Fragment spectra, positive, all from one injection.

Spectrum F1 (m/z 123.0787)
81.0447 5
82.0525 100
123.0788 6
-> Unassigned. Retention time: 550 s.

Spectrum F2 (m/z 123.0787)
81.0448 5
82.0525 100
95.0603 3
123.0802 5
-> No confident match or formula. Retention time: 569 s.

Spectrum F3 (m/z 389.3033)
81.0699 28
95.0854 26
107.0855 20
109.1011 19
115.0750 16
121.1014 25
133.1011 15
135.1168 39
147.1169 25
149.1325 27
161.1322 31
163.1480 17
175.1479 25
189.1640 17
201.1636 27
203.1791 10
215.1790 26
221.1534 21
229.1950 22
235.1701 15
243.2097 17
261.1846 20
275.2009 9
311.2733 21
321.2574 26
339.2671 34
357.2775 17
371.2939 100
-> The ion is C25H41O3+. Class: Steroids and steroid derivatives. Retention time: 475 s.
Possible structures for C25H42O4 [M+H-H2O]+ (probability): Methyl Deoxycholate, COC(=O)CCC(C)C1CCC2C3CCC4CC(O)CCC4(C)C3CC(O)C12C, p=23%; COC1CCC2(C)C(CCC3C2CC(O)C2(C)C(C(C)CCC(=O)O)CCC32)C1, p=3%; not listed, p=74%
Peak formulas, by exact mass: 81.0699 C6H9+; 95.0854 C7H11+; 107.0855 C8H11+; 109.1011 C8H13+; 115.0750 C6H11O2+; 121.1014 C9H13+; 133.1011 C10H13+; 135.1168 C10H15+; 147.1169 C11H15+; 149.1325 C11H17+; 161.1322 C12H17+; 163.1480 C12H19+; 175.1479 C13H19+; 189.1640 C14H21+; 201.1636 C15H21+; 203.1791 C15H23+; 215.1790 C16H23+; 221.1534 C14H21O2+; 229.1950 C17H25+; 235.1701 C15H23O2+; 243.2097 C18H27+; 261.1846 C17H25O2+; 275.2009 C18H27O2+; 311.2733 C23H35+ loss of C2H6O3; 321.2574 C24H33+ loss of CH8O3; 339.2671 C24H35O+ loss of CH6O2; 371.2939 C25H39O2+ loss of H2O

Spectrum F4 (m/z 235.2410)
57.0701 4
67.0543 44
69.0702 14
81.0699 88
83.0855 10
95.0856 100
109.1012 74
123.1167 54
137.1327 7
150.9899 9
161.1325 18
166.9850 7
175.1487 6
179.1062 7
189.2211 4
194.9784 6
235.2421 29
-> The ion is C17H31+. Retention time: 475 s.
Possible structures (probability): heptadeca-8,10-dien-7-ol, CCCCCCC=CC=CC(O)CCCCCC as [M+H-H2O]+, p=14%; heptadeca-9,11-dien-8-ol, CCCCCC=CC=CC(O)CCCCCCC as [M+H-H2O]+, p=14%; heptadeca-7,9-dien-6-ol, CCCCCCCC=CC=CC(O)CCCCC as [M+H-H2O]+, p=13%; 3Z,6Z,9Z-Heptadecatriene, CCC=CCC=CCC=CCCCCCCC as [M+H]+, p=8%; not listed, p=51%
Peak formulas, by exact mass: 67.0543 C5H7+; 69.0702 C5H9+; 81.0699 C6H9+; 83.0855 C6H11+; 95.0856 C7H11+; 109.1012 C8H13+; 123.1167 C9H15+; 137.1327 C10H17+ loss of C7H14; 235.2421 C17H31+ precursor

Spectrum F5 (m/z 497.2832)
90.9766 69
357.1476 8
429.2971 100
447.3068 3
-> Unknown. Retention time: 476 s.

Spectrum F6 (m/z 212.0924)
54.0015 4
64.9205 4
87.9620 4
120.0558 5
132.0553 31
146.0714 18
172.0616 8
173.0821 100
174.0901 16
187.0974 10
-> Level 4: C11H9N5 | [M+H]+. Retention time: 698 s.
Peak formulas, by exact mass: 120.0558 C6H6N3+ loss of C5H4N2; 132.0553 C7H6N3+ loss of C4H4N2; 146.0714 C8H8N3+ loss of C3H2N2; 172.0616 C8H6N5+ loss of C3H4; 173.0821 C9H9N4+ loss of C2HN

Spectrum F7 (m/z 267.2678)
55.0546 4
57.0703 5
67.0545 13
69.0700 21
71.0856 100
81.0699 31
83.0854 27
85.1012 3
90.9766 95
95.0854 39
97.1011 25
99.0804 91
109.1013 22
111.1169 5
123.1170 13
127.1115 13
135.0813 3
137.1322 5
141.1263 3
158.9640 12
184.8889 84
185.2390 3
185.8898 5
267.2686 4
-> The ion is C18H35O+. Retention time: 490 s.
Possible structures for C18H34O [M+H]+ (probability): CCCCCCCCC=CCCC(=O)CCCCC (in silico), p=11%; 2-pentyl-3-[(Z)-undec-2-enyl]oxirane, CCCCCCCCC=CCC1OC1CCCCC, p=3%; not listed, p=86%
Peak formulas, by exact mass: 55.0546 C4H7+; 57.0703 C4H9+; 67.0545 C5H7+; 69.0700 C5H9+; 71.0856 C5H11+; 81.0699 C6H9+; 83.0854 C6H11+; 95.0854 C7H11+; 97.1011 C7H13+; 99.0804 C6H11O+; 109.1013 C8H13+; 111.1169 C8H15+; 123.1170 C9H15+; 127.1115 C8H15O+; 137.1322 C10H17+; 267.2686 C18H35O+ precursor

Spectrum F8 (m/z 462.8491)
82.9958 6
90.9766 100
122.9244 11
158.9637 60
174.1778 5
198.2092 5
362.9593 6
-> No confident match or formula. Retention time: 650 s.

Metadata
Organism: Mandrillus sphinx
Mass spectrometer: Q Exactive
Material: feces
Extract: 50% methanol
Method: LC-MS/MS, Q Exactive, DDA
Study: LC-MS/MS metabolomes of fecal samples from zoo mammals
